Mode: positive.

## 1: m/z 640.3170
(69.0342 92) (C4H5O+)
(69.0706 81) (C5H9+)
(81.0706 113) (C6H9+)
(85.0290 232) (C4H5O2+)
(87.0082 84) (C3H3O3+)
(93.0705 101) (C7H9+)
(95.0860 230) (C7H11+)
(97.0288 85) (C5H5O2+)
(99.0809 91) (C6H11O+)
(105.0186 153) (C3H5O4+)
(107.0858 264) (C8H11+)
(109.0288 69) (C6H5O2+)
(121.1014 436) (C9H13+)
(127.0390 150) (C6H7O3+)
(135.1168 111) (C10H15+)
(177.1637 1000) (C13H21+)
(195.1743 217) (C13H23O+)
(213.1849 195) (C13H25O2+)
-> C28H50NO15+; most likely C28H46O15 as [M+NH4]+. No structure assigned. Class: Prenol lipids. Confidence 0.99. Collision energy 27.5.

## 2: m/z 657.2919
(423.2198 225) (C29H29NO2+•)
(451.2130 92)
(461.2396 107) (C23H33N4O6+ loss of C13H8O2)
(479.2491 87)
(493.2139 100) (C31H29N2O4+ loss of C5H12N2O4)
(495.2361 173) (C27H33N3O6+•)
(508.2492 201) (C33H34NO4+ loss of C3H7N3O4)
(509.2593 149)
(510.2664 153)
(511.2744 165)
(537.2491 206)
(538.2602 121) (C34H36NO5+ loss of C2H5N3O3)
(553.2845 141)
(581.2759 296) (C34H37N4O5+ loss of C2H4O3)
(597.2711 549) (C34H37N4O6+ loss of C2H4O2)
(598.2786 93)
(613.3020 863) (C35H41N4O6+ loss of CO2)
(625.2657 1000) (C35H37N4O7+ loss of CH4O)
-> C36H41N4O8+; most likely C36H40N4O8 as [M+H]+. No structure assigned. Class: Tetrapyrroles and derivatives. Confidence 0.91. Collision energy 27.5.

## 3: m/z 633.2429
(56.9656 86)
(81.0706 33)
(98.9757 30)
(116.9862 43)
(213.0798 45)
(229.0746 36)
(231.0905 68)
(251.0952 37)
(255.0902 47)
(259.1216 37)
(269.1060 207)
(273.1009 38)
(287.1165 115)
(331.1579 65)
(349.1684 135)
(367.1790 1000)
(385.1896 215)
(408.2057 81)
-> Unknown. Collision energy 27.5.

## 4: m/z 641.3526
(67.0550 581) (C5H7+)
(79.0549 565) (C6H7+)
(81.0705 636) (C6H9+)
(91.0548 681) (C7H7+)
(93.0704 461) (C7H9+)
(95.0860 384) (C7H11+)
(105.0702 538) (C8H9+)
(117.0701 482) (C9H9+)
(129.0699 561) (C10H9+)
(131.0856 680) (C10H11+)
(143.0855 409) (C11H11+)
(145.1012 343) (C11H13+)
(155.0854 419) (C12H11+)
(351.2316 935) (C24H31O2+)
(369.2422 819) (C24H33O3+)
(387.2532 485) (C24H35O4+)
(443.2794 714) (C27H39O5+ loss of C6H14O7)
(461.2896 1000) (C27H41O6+ loss of C6H12O6)
-> Composition C33H53O12+; not identified further. Confidence 0.96. Collision energy 27.5.

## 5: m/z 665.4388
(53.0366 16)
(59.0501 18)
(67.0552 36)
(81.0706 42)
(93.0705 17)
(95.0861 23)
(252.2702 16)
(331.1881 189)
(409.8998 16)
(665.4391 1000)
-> No annotation. Collision energy 27.5.

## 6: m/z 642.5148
(57.0708 327) (C4H9+)
(69.0706 33)
(71.0863 326) (C5H11+)
(73.0655 92) (C4H9O+)
(83.0862 54) (C6H11+)
(85.1018 208) (C6H13+)
(87.0448 82) (C4H7O2+)
(89.0603 1000) (C4H9O2+)
(97.1018 57) (C7H13+)
(99.1173 33)
(107.0707 50) (C4H11O3+)
(117.0911 57) (C6H13O2+)
(130.0866 49)
(133.0860 462) (C6H13O3+)
(177.1122 197) (C8H17O4+)
(299.2942 62) (C19H39O2+)
(415.2527 40)
(625.4861 44)
-> C33H72NO10+; most likely C33H68O10 as [M+NH4]+. No structure assigned. Class: Organooxygen compounds. Confidence 0.97. Collision energy 27.5.
Structure candidates for C33H68O10 [M+NH4]+, most likely first: CCCCCCCCCCCCCCCOCCOCCOCCOCCOCCOCCOCCOCCOCCO 0.30 | something else 0.70

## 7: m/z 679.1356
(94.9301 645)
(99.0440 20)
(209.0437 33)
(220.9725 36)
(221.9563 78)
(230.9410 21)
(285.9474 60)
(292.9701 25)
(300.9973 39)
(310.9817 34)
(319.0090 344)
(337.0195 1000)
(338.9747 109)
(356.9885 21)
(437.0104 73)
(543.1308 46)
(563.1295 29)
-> Unassigned. Collision energy 27.5.

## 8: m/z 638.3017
(55.0551 68) (C4H7+)
(69.0707 115) (C5H9+)
(71.0499 43) (C4H7O+)
(81.0705 84) (C6H9+)
(83.0861 44) (C6H11+)
(85.0290 64) (C4H5O2+)
(91.0548 119) (C7H7+)
(93.0703 51) (C7H9+)
(95.0860 95) (C7H11+)
(105.0702 237) (C8H9+)
(107.0859 175) (C8H11+)
(117.0701 44) (C9H9+)
(119.0857 992) (C9H11+)
(121.1014 52) (C9H13+)
(133.1012 290) (C10H13+)
(147.1168 48) (C11H15+)
(175.1481 1000) (C13H19+)
(193.1587 91) (C13H21O+)
-> C28H48NO15+; most likely C28H44O15 as [M+NH4]+. No structure assigned. Confidence 0.97. Collision energy 27.5.

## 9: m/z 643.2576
(70.0659 81)
(84.0814 27)
(85.0290 46) (C4H5O2+)
(86.0971 40)
(91.0547 34)
(105.0702 54) (C8H9+)
(119.0857 184) (C9H11+)
(133.1013 57) (C10H13+)
(143.0184 28)
(161.0294 65)
(175.1481 71) (C13H19+)
(203.0530 170) (C6H12NaO6+)
(245.0639 57) (C8H14NaO7+)
(289.0528 1000) (C9H14NaO9+)
(377.1932 611) (C19H30NaO6+)
(463.1930 75) (C22H32NaO9+ loss of C6H12O6)
(599.2669 190) (C27H44NaO13+ loss of CO2)
(643.2566 664) (C28H44NaO15+ precursor)
-> C28H44NaO15+; most likely C28H44O15 as [M+Na]+. No structure assigned. Confidence 0.98. Collision energy 27.5.

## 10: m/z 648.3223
(67.0550 335) (C5H7+)
(81.0706 521) (C6H9+)
(85.0290 1000) (C4H5O2+)
(87.0082 329) (C3H3O3+)
(91.0548 452) (C7H7+)
(93.0704 757) (C7H9+)
(95.0860 779) (C7H11+)
(97.0289 341) (C5H5O2+)
(105.0186 676) (C3H5O4+)
(105.0703 700) (C8H9+)
(107.0859 675) (C8H11+)
(109.1016 402) (C8H13+)
(119.0857 511) (C9H11+)
(121.1015 449) (C9H13+)
(127.0390 636) (C6H7O3+)
(133.1014 366) (C10H13+)
(147.1168 579) (C11H15+)
(203.1794 972) (C15H23+)
-> C30H50NO14+; most likely C30H46O14 as [M+NH4]+. No structure assigned. Confidence 0.96. Collision energy 27.5.

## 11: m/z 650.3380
(67.0551 167) (C5H7+)
(69.0343 223) (C4H5O+)
(81.0706 860) (C6H9+)
(85.0291 734) (C4H5O2+)
(87.0083 356) (C3H3O3+)
(93.0705 470) (C7H9+)
(95.0861 424) (C7H11+)
(97.0290 261) (C5H5O2+)
(105.0187 752) (C3H5O4+)
(107.0860 286) (C8H11+)
(109.0288 223) (C6H5O2+)
(109.1016 289) (C8H13+)
(121.1014 1000) (C9H13+)
(127.0392 636) (C6H7O3+)
(145.0496 258) (C6H9O4+)
(149.1326 344) (C11H17+)
(205.1953 233) (C15H25+)
(231.0501 284) (C9H11O7+)
-> C30H52NO14+; most likely C30H48O14 as [M+NH4]+. No structure assigned. Confidence 0.92. Collision energy 27.5.

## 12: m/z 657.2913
(409.2044 79)
(423.2190 189) (C27H27N4O+)
(495.2379 123) (C29H35O7+ loss of C7H6N4O)
(508.2472 160)
(509.2535 124) (C30H37O7+ loss of C6H4N4O)
(510.2651 144) (C33H36NO4+ loss of C3H5N3O4)
(511.2727 142) (C33H37NO4+•)
(521.2523 81)
(537.2503 268)
(538.2585 132) (C34H36NO5+ loss of C2H5N3O3)
(553.2761 103)
(570.2812 81)
(581.2770 233) (C34H37N4O5+ loss of C2H4O3)
(597.2706 562) (C34H37N4O6+ loss of C2H4O2)
(598.2736 83)
(613.3022 737) (C35H41N4O6+ loss of CO2)
(625.2650 1000) (C35H37N4O7+ loss of CH4O)
(657.2864 78) (C36H41N4O8+ precursor)
-> C36H41N4O8+; most likely C36H40N4O8 as [M+H]+. No structure assigned. Class: Tetrapyrroles and derivatives. Confidence 0.91. Collision energy 27.5.

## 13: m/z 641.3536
(55.0551 247) (C4H7+)
(67.0550 463) (C5H7+)
(79.0549 361) (C6H7+)
(81.0706 499) (C6H9+)
(91.0548 613) (C7H7+)
(93.0705 355) (C7H9+)
(95.0861 308) (C7H11+)
(105.0703 456) (C8H9+)
(117.0701 432) (C9H9+)
(129.0700 472) (C10H9+)
(131.0857 592) (C10H11+)
(143.0856 410) (C11H11+)
(155.0856 305) (C12H11+)
(351.2316 622) (C24H31O2+)
(369.2424 543) (C24H33O3+)
(387.2527 499) (C24H35O4+)
(443.2794 364) (C27H39O5+ loss of C6H14O7)
(461.2901 1000) (C27H41O6+ loss of C6H12O6)
-> Composition C33H53O12+; not identified further. Confidence 0.96. Collision energy 27.5.

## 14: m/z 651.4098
(55.0551 287) (C4H7+)
(67.0550 1000) (C5H7+)
(69.0343 217) (C4H5O+)
(69.0705 169) (C5H9+)
(79.0549 317) (C6H7+)
(81.0341 501) (C5H5O+)
(81.0705 596) (C6H9+)
(83.0497 155) (C5H7O+)
(91.0549 294) (C7H7+)
(93.0704 356) (C7H9+)
(95.0860 391) (C7H11+)
(105.0703 223) (C8H9+)
(107.0859 234) (C8H11+)
(109.1015 571) (C8H13+)
(119.0857 175) (C9H11+)
(121.1012 161) (C9H13+)
(229.1433 272) (C12H21O4+)
(651.4091 218) (C36H59O10+ precursor)
-> Composition C36H59O10+; not identified further. Confidence 0.99. Collision energy 27.5.

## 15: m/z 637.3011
(406.2149 72)
(421.2389 108)
(429.2091 142) (C31H27NO+•)
(443.2242 77) (C30H27N4+ loss of C7H14O6)
(458.2496 87)
(459.2180 86)
(461.1940 96) (C26H27N3O5+•)
(472.2258 89)
(476.2185 110) (C27H30N3O5+ loss of C10H11NO)
(485.2340 159)
(503.2437 227)
(517.2580 101) (C32H37O6+ loss of C5H4N4)
(535.2700 286) (C33H35N4O3+ loss of C4H6O3)
(545.2544 899) (C34H33N4O3+ loss of C3H8O3)
(573.2482 214)
(578.2817 97)
(605.2750 847) (C36H37N4O5+ loss of CH4O)
(637.3016 1000) (C37H41N4O6+ precursor)
-> C37H41N4O6+; most likely C37H40N4O6 as [M+H]+. No structure assigned. Class: Tetrapyrroles and derivatives. Confidence 0.97. Collision energy 27.5.
Structure candidates for C37H40N4O6 [M+H]+, most likely first: C=Cc1c(C)c2cc3[nH]c(cc4nc(c(CC(=O)OC)c5nc(cc1[nH]2)C(C)=C5C(=O)OC)C(CCC(=O)OC)C4C)c(C)c3C=C 0.23 | something else 0.77

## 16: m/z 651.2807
(415.1955 71)
(428.1986 42)
(429.2070 54)
(443.1801 43) (C35H23+)
(444.1930 53) (C26H26N3O4+)
(457.2014 50)
(471.2230 64) (C24H31N4O6+ loss of C13H8O)
(472.2227 54) (C28H30N3O4+ loss of C9H9NO3)
(473.1968 49)
(486.2051 72)
(499.2124 127)
(517.2224 72)
(531.2394 128)
(549.2460 45)
(559.2333 958) (C34H31N4O4+ loss of C3H8O3)
(587.2288 161) (C35H31N4O5+ loss of C2H8O2)
(619.2545 1000) (C36H35N4O6+ loss of CH4O)
(651.2778 144) (C37H39N4O7+ precursor)
-> C37H39N4O7+; most likely C37H38N4O7 as [M+H]+. No structure assigned. Class: Tetrapyrroles and derivatives. Confidence 0.96. Collision energy 27.5.
Structure candidates for C37H38N4O7 [M+H]+, most likely first: Petasiphyll A, C=Cc1c(C)c2cc3nc(c4c5[nH]c(cc6nc(cc1[nH]2)C(C=O)=C6CC)c(C)c5C(=O)C4(OC)C(=O)OC)C(CCC(=O)OC)C3C 0.13 | C=Cc1c(C)c2cc3nc(c(C(=O)C(=O)OC)c4nc(cc5[nH]c(cc1[nH]2)c(C)c5CC)C(C)=C4C(=O)OC)C(CCC(=O)OC)=C3C (in silico) 0.05 | something else 0.82

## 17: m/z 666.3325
(67.0550 290) (C5H7+)
(69.0343 192) (C4H5O+)
(79.0548 197) (C6H7+)
(81.0705 598) (C6H9+)
(85.0290 526) (C4H5O2+)
(91.0547 270) (C7H7+)
(93.0704 431) (C7H9+)
(95.0860 694) (C7H11+)
(105.0186 261) (C3H5O4+)
(105.0702 629) (C8H9+)
(107.0859 651) (C8H11+)
(109.1015 518) (C8H13+)
(119.0857 507) (C9H11+)
(121.1013 245) (C9H13+)
(127.0391 278) (C6H7O3+)
(133.1012 313) (C10H13+)
(147.1167 512) (C11H15+)
(203.1794 1000) (C15H23+)
-> C30H52NO15+; most likely C30H48O15 as [M+NH4]+. No structure assigned. Confidence 0.98. Collision energy 27.5.

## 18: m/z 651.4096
(55.0551 331) (C4H7+)
(67.0550 1000) (C5H7+)
(69.0343 251) (C4H5O+)
(79.0548 370) (C6H7+)
(81.0341 597) (C5H5O+)
(81.0705 571) (C6H9+)
(83.0498 279) (C5H7O+)
(91.0548 270) (C7H7+)
(93.0704 346) (C7H9+)
(95.0861 414) (C7H11+)
(97.0290 216) (C5H5O2+)
(105.0702 231) (C8H9+)
(107.0860 230) (C8H11+)
(109.1015 534) (C8H13+)
(119.0857 186) (C9H11+)
(229.1431 226) (C12H21O4+)
(633.3978 203)
(651.4088 225) (C36H59O10+ precursor)
-> Composition C36H59O10+; not identified further. Confidence 0.99. Collision energy 27.5.

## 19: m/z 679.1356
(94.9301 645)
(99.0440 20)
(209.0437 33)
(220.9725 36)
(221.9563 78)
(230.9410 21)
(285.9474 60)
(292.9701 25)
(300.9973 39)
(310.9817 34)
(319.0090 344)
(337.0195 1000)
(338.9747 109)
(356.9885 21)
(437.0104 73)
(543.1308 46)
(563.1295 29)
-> Not annotated. Collision energy 27.5.

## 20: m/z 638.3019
(69.0706 54) (C5H9+)
(85.0290 49) (C4H5O2+)
(91.0547 50) (C7H7+)
(95.0861 27)
(97.0289 23)
(105.0186 21)
(105.0702 49) (C8H9+)
(109.0287 21)
(119.0857 244) (C9H11+)
(127.0391 34)
(133.1012 204) (C10H13+)
(147.1167 35)
(175.1481 1000) (C13H19+)
(177.1638 20)
(193.1589 39)
-> C28H48NO15+; most likely C28H44O15 as [M+NH4]+. No structure assigned. Confidence 0.99. Collision energy 27.5.

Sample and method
Species named by the depositors: Hemerocallis fulva
Instrument: Q Exactive
Data set: Reference metabolome of Hemerocallis fulva, several tissues, redundant spectra removed
